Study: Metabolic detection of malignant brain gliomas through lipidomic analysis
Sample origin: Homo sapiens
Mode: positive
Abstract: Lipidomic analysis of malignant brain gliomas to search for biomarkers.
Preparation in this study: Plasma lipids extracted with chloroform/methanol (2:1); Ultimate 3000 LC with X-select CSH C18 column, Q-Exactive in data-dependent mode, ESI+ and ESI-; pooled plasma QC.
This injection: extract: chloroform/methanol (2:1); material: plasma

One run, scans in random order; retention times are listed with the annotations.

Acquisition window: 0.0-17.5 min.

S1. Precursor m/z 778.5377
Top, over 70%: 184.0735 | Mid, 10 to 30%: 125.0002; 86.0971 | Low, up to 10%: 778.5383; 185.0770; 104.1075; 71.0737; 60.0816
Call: Composition C42H78NNaO8P+; not identified further. Class: Glycerophospholipids. This ion alone may not settle the call. Confidence 0.93. Eluted at 5.5 min.
Fragment ions: 778.5383 C42H78NNaO8P+ (precursor); 86.0971 C5H12N+

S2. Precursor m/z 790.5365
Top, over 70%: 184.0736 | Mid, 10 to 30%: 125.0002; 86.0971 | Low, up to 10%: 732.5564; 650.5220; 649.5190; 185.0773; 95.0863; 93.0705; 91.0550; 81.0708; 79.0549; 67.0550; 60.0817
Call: Composition C45H77NO8P+; not identified further. Confidence 1.00. Eluted at 7.3 min.
Fragment ions: 125.0002 C2H6O4P+; 86.0971 C5H12N+

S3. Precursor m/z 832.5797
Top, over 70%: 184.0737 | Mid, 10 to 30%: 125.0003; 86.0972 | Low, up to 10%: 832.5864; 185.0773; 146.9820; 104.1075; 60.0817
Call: [M+H]+ of PC 40:7, C48H82NO8P. Confidence 0.92. Eluted at 7.2 min.
Fragment ions: 832.5864 C48H83NO8P+ (precursor); 125.0003 C2H6O4P+; 86.0972 C5H12N+

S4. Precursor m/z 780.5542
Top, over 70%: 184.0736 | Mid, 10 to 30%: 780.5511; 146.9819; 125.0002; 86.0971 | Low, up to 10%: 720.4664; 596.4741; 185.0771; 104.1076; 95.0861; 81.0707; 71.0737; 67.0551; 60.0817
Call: Composition C44H79NO8P+; not identified further. Class: Glycerophospholipids. Confidence 1.00. Eluted at 6.1 min.
Fragment ions: 780.5511 C44H79NO8P+ (precursor); 125.0002 C2H6O4P+; 86.0971 C5H12N+

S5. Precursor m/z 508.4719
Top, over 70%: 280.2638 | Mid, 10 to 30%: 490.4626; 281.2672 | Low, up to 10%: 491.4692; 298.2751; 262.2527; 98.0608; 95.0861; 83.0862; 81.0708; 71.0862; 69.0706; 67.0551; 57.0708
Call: Composition C32H62NO3+; not identified further. Confidence 1.00. Eluted at 7.2 min.
Fragment ions: 490.4626 C32H60NO2+ (loss of H2O); 280.2638 C18H34NO+; 98.0608 C5H8NO+

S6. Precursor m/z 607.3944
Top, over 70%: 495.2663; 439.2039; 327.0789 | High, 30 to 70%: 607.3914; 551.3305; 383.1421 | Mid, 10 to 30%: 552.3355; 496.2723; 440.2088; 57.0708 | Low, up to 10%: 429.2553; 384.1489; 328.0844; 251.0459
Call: Likely formula C38H55O4P ([M+H]+, ion C38H56O4P+). Class: Organic phosphoric acids and derivatives. Confidence 0.96. Eluted at 7.2 min.
Fragment ions: 607.3914 C38H56O4P+ (precursor); 551.3305 C34H48O4P+ (loss of C4H8); 495.2663 C30H40O4P+; 439.2039 C26H32O4P+; 429.2553 C26H38O3P+; 383.1421 C22H24O4P+; 327.0789 C18H16O4P+; 57.0708 C4H9+
Candidates for C38H55O4P [M+H]+, with the chance of each: CC(C)(C)c1ccc(OP(=O)(Oc2ccc(C(C)(C)C)cc2C(C)(C)C)Oc2ccc(C(C)(C)C)cc2C(C)(C)C)cc1 (in silico) 0.15; (2-tert-butylphenyl) bis(2,4-ditert-butylphenyl) phosphate, CC(C)(C)c1ccc(OP(=O)(Oc2ccccc2C(C)(C)C)Oc2ccc(C(C)(C)C)cc2C(C)(C)C)c(C(C)(C)C)c1 0.14; not listed 0.71

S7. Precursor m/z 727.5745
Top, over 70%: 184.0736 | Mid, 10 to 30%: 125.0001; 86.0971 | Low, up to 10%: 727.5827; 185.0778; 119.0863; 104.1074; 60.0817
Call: sphingomyelin; SM 36:3;O2; C41H79N2O6P; [M+H]+. Eluted at 5.8 min.
Fragment ions: 727.5827 C41H80N2O6P+ (precursor); 125.0001 C2H6O4P+; 86.0971 C5H12N+

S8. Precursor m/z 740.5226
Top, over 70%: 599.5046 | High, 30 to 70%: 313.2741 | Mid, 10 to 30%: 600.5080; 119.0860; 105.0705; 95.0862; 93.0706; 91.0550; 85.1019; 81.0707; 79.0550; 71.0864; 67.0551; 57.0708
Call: Composition C41H75NO8P+; not identified further. Class: Glycerophospholipids. Confidence 1.00. Eluted at 7.6 min.
Fragment ions: 599.5046 C39H67O4+; 313.2741 C19H37O3+; 119.0860 C9H11+; 105.0705 C8H9+; 95.0862 C7H11+; 93.0706 C7H9+; 91.0550 C7H7+; 85.1019 C6H13+; 81.0707 C6H9+; 79.0550 C6H7+; 71.0864 C5H11+; 67.0551 C5H7+; 57.0708 C4H9+

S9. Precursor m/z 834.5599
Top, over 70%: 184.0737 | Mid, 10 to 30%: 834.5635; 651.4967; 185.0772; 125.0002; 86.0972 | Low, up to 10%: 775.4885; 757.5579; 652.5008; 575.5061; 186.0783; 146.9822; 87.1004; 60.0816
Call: Composition C45H82NNaO9P+; not identified further. This ion alone may not settle the call. Confidence 0.97. Eluted at 6.0 min.
Fragment ions: 834.5635 C45H82NNaO9P+ (precursor); 775.4885 C42H73NaO9P+ (loss of C3H9N); 146.9822 C2H5NaO4P+; 86.0972 C5H12N+

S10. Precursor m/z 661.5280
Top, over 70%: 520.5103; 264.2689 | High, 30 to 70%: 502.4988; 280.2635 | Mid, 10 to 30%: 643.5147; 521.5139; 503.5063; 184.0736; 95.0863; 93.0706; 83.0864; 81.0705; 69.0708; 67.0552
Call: Composition C36H74N2O6P+; not identified further. Confidence 1.00. Eluted at 7.1 min.
Fragment ions: 520.5103 C34H66NO2+; 502.4988 C34H64NO+; 280.2635 C18H34NO+; 264.2689 C18H34N+; 95.0863 C7H11+; 93.0706 C7H9+; 83.0864 C6H11+; 81.0705 C6H9+; 69.0708 C5H9+; 67.0552 C5H7+

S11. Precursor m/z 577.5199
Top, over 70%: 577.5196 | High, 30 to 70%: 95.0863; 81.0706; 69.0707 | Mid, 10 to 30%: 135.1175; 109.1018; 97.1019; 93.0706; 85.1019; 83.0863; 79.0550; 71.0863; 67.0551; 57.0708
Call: Ion formula probably C37H69O4+. Eluted at 7.0 min.
Fragment ions: 577.5196 C37H69O4+ (precursor); 135.1175 C10H15+; 109.1018 C8H13+; 97.1019 C7H13+; 95.0863 C7H11+; 93.0706 C7H9+; 85.1019 C6H13+; 83.0863 C6H11+; 81.0706 C6H9+; 79.0550 C6H7+; 71.0863 C5H11+; 69.0707 C5H9+; 67.0551 C5H7+; 57.0708 C4H9+

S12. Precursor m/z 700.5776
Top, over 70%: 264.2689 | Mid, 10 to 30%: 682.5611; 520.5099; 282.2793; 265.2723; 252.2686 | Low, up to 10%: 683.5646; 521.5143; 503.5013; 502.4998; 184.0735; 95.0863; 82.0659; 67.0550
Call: C40H77NO8, seen as [M+H]+: HexCer 18:1;O2/16:0. Eluted at 7.4 min.
Fragment ions: 682.5611 C40H76NO7+ (loss of H2O); 520.5099 C34H66NO2+; 502.4998 C34H64NO+; 282.2793 C18H36NO+; 264.2689 C18H34N+; 252.2686 C17H34N+

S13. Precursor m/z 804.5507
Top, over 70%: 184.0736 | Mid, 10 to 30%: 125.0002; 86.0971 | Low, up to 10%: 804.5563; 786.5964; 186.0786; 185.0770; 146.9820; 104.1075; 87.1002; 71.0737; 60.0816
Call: Likely formula C46H78NO8P ([M+H]+, ion C46H79NO8P+). Class: Glycerophospholipids. Confidence 0.99. Eluted at 5.6 min.
Fragment ions: 804.5563 C46H79NO8P+ (precursor); 125.0002 C2H6O4P+; 86.0971 C5H12N+; 60.0816 C3H10N+

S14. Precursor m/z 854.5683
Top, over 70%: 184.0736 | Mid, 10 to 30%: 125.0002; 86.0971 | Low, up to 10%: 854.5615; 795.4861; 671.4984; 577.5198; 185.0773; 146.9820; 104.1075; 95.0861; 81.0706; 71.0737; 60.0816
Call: Composition C48H82NNaO8P+; not identified further. This ion alone may not settle the call. Confidence 0.92. Eluted at 7.0 min.
Fragment ions: 854.5615 C48H82NNaO8P+ (precursor); 146.9820 C2H5NaO4P+; 86.0971 C5H12N+

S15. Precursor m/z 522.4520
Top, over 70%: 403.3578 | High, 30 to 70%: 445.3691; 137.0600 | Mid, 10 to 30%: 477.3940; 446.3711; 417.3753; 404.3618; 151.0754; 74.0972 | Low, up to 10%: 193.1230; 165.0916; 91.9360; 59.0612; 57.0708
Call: Likely formula C32H56O4 ([M+NH4]+, ion C32H60NO4+). Confidence 0.90. Eluted at 5.9 min.
Fragment ions: 477.3940 C30H53O4+ (loss of C2H7N); 445.3691 C29H49O3+ (loss of C3H11NO); 417.3753 C28H49O2+; 403.3578 C27H47O2+; 193.1230 C12H17O2+; 165.0916 C10H13O2+; 151.0754 C9H11O2+; 137.0600 C8H9O2+; 57.0708 C4H9+

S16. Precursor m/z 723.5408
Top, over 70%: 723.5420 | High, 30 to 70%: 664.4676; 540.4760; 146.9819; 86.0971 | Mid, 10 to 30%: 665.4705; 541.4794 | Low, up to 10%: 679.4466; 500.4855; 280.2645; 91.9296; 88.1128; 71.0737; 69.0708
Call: Likely formula C39H77N2O6P ([M+Na]+, ion C39H77N2NaO6P+). Class: Sphingolipids. Confidence 0.98. Eluted at 5.6 min.
Fragment ions: 723.5420 C39H77N2NaO6P+ (precursor); 664.4676 C36H68NNaO6P+ (loss of C3H9N); 540.4760 C34H63NNaO2+; 88.1128 C5H14N+; 86.0971 C5H12N+; 69.0708 C5H9+

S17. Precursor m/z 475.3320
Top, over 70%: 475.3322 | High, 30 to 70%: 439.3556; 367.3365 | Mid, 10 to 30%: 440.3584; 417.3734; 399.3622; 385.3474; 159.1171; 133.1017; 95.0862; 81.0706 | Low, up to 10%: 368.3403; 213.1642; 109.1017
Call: Likely formula C28H49ClO2 ([M+Na]+, ion C28H49ClNaO2+). Class: Steroids and steroid derivatives. Confidence 0.96. Eluted at 6.7 min.
Fragment ions: 475.3322 C28H49ClNaO2+ (precursor); 439.3556 C28H48NaO2+ (loss of HCl); 417.3734 C28H49O2+ (loss of ClNa); 213.1642 C16H21+; 159.1171 C12H15+; 133.1017 C10H13+; 109.1017 C8H13+; 95.0862 C7H11+; 81.0706 C6H9+

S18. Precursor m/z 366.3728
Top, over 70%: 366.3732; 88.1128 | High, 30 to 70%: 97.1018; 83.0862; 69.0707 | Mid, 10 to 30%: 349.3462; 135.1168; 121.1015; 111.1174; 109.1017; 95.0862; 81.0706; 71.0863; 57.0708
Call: Composition C24H48NO+; not identified further. Confidence 1.00. Eluted at 5.5 min.
Fragment ions: 366.3732 C24H48NO+ (precursor); 349.3462 C24H45O+ (loss of NH3); 135.1168 C10H15+; 121.1015 C9H13+; 111.1174 C8H15+; 109.1017 C8H13+; 97.1018 C7H13+; 95.0862 C7H11+; 88.1128 C5H14N+; 83.0862 C6H11+; 81.0706 C6H9+; 71.0863 C5H11+; 69.0707 C5H9+; 57.0708 C4H9+

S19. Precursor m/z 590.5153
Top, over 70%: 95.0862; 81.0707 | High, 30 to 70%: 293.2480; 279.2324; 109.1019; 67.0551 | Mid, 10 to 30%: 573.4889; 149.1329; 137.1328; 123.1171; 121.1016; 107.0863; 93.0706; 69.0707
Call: Likely formula C37H64O4 ([M+NH4]+, ion C37H68NO4+). Confidence 0.86. Eluted at 7.6 min.
Fragment ions: 573.4889 C37H65O4+ (loss of NH3); 293.2480 C19H33O2+; 279.2324 C18H31O2+; 149.1329 C11H17+; 137.1328 C10H17+; 123.1171 C9H15+; 121.1016 C9H13+; 109.1019 C8H13+; 107.0863 C8H11+; 95.0862 C7H11+; 93.0706 C7H9+; 81.0707 C6H9+; 69.0707 C5H9+; 67.0551 C5H7+

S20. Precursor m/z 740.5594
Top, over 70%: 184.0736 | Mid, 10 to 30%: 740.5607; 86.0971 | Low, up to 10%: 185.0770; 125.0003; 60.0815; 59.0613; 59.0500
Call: ether phosphatidylcholine; PC O-34:4; C42H78NO7P; [M+H]+. Only the total of carbons and double bonds is known. Eluted at 6.6 min.
Fragment ions: 740.5607 C42H79NO7P+ (precursor); 125.0003 C2H6O4P+; 86.0971 C5H12N+

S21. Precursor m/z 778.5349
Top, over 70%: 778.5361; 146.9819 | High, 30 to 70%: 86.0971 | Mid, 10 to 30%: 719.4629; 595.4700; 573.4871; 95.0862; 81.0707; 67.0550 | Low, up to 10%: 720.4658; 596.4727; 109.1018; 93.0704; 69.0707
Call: Likely formula C42H78NO8P ([M+Na]+, ion C42H78NNaO8P+). Class: Glycerophospholipids. Confidence 0.92. Eluted at 6.1 min.
Fragment ions: 778.5361 C42H78NNaO8P+ (precursor); 719.4629 C39H69NaO8P+ (loss of C3H9N); 146.9819 C2H5NaO4P+; 109.1018 C8H13+; 95.0862 C7H11+; 93.0704 C7H9+; 86.0971 C5H12N+; 81.0707 C6H9+; 69.0707 C5H9+; 67.0550 C5H7+

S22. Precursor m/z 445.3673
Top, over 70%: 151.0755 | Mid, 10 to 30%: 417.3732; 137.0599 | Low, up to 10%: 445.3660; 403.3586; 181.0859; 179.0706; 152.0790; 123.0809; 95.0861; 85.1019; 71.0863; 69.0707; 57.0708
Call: Composition C29H49O3+; not identified further. Class: Prenol lipids. Confidence 0.97. Eluted at 6.0 min.
Fragment ions: 445.3660 C29H49O3+ (precursor); 417.3732 C28H49O2+ (loss of CO); 403.3586 C27H47O2+ (loss of C2H2O); 181.0859 C10H13O3+; 151.0755 C9H11O2+; 137.0599 C8H9O2+; 123.0809 C8H11O+; 71.0863 C5H11+
Candidates for C29H48O3 [M+H]+, with the chance of each: CC(=O)Oc1cc(C)c2c(c1)CCC(C)(CCCC(C)CCCC(C)CCCC(C)C)O2 0.18; Cc1c(C)c2c(c(C=O)c1O)CCC(C)(CCCC(C)CCCC(C)CCCC(C)C)O2 0.14; CC(=CCC1=C(C)C(=O)C2(C)OC2(C)C1=O)CCCC(C)CCCC(C)CCCC(C)C 0.09; Cc1c(OC=O)cc2c(c1C)OC(C)(CCCC(C)CCCC(C)CCCC(C)C)CC2 0.09; Cc1cc2c(c(C)c1OC=O)CCC(C)(CCCC(C)CCCC(C)CCCC(C)C)O2 0.06; not listed 0.44

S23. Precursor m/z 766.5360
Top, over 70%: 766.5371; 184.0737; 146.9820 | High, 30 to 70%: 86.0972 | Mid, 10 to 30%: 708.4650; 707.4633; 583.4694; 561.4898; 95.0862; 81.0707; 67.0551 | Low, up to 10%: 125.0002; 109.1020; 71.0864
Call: Likely formula C41H78NO8P ([M+Na]+, ion C41H78NNaO8P+). Class: Glycerophospholipids. Confidence 0.99. Eluted at 6.7 min.
Fragment ions: 766.5371 C41H78NNaO8P+ (precursor); 707.4633 C38H69NaO8P+ (loss of C3H9N); 146.9820 C2H5NaO4P+; 109.1020 C8H13+; 95.0862 C7H11+; 86.0972 C5H12N+; 81.0707 C6H9+; 71.0864 C5H11+; 67.0551 C5H7+

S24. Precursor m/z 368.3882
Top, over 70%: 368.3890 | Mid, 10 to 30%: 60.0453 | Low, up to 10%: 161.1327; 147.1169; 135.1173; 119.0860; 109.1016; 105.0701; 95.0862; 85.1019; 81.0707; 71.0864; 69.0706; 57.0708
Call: Likely formula C24H49NO ([M+H]+, ion C24H50NO+). Confidence 0.85. Eluted at 7.3 min.
Fragment ions: 368.3890 C24H50NO+ (precursor); 135.1173 C10H15+; 109.1016 C8H13+; 95.0862 C7H11+; 85.1019 C6H13+; 81.0707 C6H9+; 71.0864 C5H11+; 69.0706 C5H9+; 60.0453 C2H6NO+; 57.0708 C4H9+
Candidates for C24H49NO [M+H]+, with the chance of each: N-docosylacetamide, CCCCCCCCCCCCCCCCCCCCCCNC(C)=O 0.18; not listed 0.82

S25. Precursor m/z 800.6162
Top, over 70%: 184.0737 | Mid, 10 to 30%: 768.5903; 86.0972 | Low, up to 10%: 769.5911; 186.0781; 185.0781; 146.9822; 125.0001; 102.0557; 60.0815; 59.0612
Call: Likely formula C45H86NO8P ([M+H]+, ion C45H87NO8P+). Confidence 0.97. Eluted at 7.0 min.
Fragment ions: 768.5903 C44H83NO7P+ (loss of CH4O); 125.0001 C2H6O4P+; 102.0557 C4H8NO2+; 86.0972 C5H12N+

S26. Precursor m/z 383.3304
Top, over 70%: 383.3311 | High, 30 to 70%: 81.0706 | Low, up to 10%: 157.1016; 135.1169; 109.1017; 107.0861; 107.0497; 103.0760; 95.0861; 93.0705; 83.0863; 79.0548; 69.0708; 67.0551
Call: Likely formula C27H42O ([M+H]+, ion C27H43O+). Class: Steroids and steroid derivatives. Confidence 0.80. Eluted at 6.0 min.
Fragment ions: 383.3311 C27H43O+ (precursor); 157.1016 C12H13+; 135.1169 C10H15+; 109.1017 C8H13+; 107.0861 C8H11+; 107.0497 C7H7O+; 95.0861 C7H11+; 93.0705 C7H9+; 83.0863 C6H11+; 81.0706 C6H9+; 79.0548 C6H7+; 69.0708 C5H9+; 67.0551 C5H7+
Candidates for C27H42O [M+H]+, with the chance of each: 3,5-cholestadien-7-one, CC(C)CCCC(C)C1CCC2C3C(=O)C=C4C=CCCC4(C)C3CCC12C 0.14; CC(C)CCCC(C)C1CCC2C3=CC=C4CC(=O)CCC4(C)C3CCC21C 0.14; not listed 0.72
